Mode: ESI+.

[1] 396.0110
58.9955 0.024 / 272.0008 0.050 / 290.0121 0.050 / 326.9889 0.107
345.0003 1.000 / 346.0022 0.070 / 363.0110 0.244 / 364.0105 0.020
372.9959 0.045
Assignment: No annotation. Observed at 148 s.

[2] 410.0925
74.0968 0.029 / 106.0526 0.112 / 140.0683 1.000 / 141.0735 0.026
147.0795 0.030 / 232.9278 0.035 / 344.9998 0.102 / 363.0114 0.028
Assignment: Level 4: C22H14F3N3S | [M+H]+. Observed at 151 s.
Fragment ions: 106.0526: C6H6N2+•

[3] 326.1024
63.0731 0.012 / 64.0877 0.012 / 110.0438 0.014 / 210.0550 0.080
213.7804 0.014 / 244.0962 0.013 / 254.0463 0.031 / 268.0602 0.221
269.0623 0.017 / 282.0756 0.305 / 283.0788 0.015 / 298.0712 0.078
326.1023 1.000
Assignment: The ion is C18H16NO5+. Observed at 156 s.
Fragment ions: 210.0550: C13H8NO2+; 244.0962: C14H14NO3+ (C4H2O2 lost); 254.0463: C14H8NO4+ (C4H8O lost); 268.0602: C15H10NO4+ (C3H6O lost); 282.0756: C16H12NO4+ (C2H4O lost); 298.0712: C16H12NO5+ (C2H4 lost); 326.1023: C18H16NO5+ (precursor)

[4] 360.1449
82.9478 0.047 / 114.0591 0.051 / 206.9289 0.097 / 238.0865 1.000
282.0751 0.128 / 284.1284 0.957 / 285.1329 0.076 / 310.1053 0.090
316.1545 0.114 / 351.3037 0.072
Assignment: Likely formula C19H21NO6 ([M+H]+, ion C19H22NO6+). Observed at 156 s.
Fragment ions: 238.0865: C15H12NO2+; 282.0751: C16H12NO4+ (C3H10O2 lost); 284.1284: C17H18NO3+ (C2H4O3 lost); 316.1545: C18H22NO4+ (CO2 lost)

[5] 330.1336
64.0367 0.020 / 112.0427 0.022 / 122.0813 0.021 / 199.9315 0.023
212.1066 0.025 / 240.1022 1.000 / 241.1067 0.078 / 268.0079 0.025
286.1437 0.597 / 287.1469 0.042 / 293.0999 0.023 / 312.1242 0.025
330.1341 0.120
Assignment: Likely formula C18H19NO5 ([M+H]+, ion C18H20NO5+). Observed at 156 s.
Fragment ions: 240.1022: C15H14NO2+ (C3H6O3 lost); 286.1437: C17H20NO3+ (CO2 lost); 330.1341: C18H20NO5+ (precursor)

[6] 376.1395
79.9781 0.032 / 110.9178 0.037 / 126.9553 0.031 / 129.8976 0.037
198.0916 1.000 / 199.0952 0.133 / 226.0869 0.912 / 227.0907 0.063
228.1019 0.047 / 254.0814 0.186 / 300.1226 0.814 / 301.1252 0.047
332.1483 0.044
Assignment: Likely formula C19H21NO7 ([M+H]+, ion C19H22NO7+). Observed at 161 s.
Fragment ions: 198.0916: C13H12NO+; 226.0869: C14H12NO2+; 228.1019: C14H14NO2+; 254.0814: C15H12NO3+; 300.1226: C17H18NO4+ (C2H4O3 lost); 332.1483: C18H22NO5+ (CO2 lost)

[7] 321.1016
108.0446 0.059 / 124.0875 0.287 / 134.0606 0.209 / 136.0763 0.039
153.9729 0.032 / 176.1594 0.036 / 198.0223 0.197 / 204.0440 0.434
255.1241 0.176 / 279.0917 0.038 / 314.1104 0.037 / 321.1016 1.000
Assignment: Tentative: N4-Acetylsulfamethazine (C14H16N4O3S, [M+H]+), CC(O)=Nc1ccc(S(=O)(=O)Nc2nc(C)cc(C)n2)cc1, or a close isomer. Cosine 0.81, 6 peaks. Observed at 162 s.
Fragment ions: 124.0875: C6H10N3+; 134.0606: C8H8NO+; 136.0763: C8H10NO+; 198.0223: C8H8NO3S+; 204.0440: C6H10N3O3S+; 255.1241: C14H15N4O+ (H2O2S lost); 321.1016: C14H17N4O3S+ (precursor)

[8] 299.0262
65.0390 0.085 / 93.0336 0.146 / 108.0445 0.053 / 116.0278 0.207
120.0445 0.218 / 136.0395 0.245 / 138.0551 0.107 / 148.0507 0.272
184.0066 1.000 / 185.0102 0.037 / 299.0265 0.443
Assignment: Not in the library, but it fragments like sulfamethizole (Cc1nnc(NS(=O)(=O)c2ccc(N)cc2)s1) offset by +27.9949 = +CO. So [M+H]+ of C10H10N4O3S2. Treat the relationship as a lead only. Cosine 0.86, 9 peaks. Observed at 164 s.
Fragment ions: 65.0390: C5H5+; 93.0336: C6H5O+; 108.0445: C6H6NO+; 116.0278: C3H6N3S+; 120.0445: C7H6NO+; 136.0395: C7H6NO2+; 138.0551: C7H8NO2+; 148.0507: C7H6N3O+; 184.0066: C7H6NO3S+; 299.0265: C10H11N4O3S2+ (precursor)
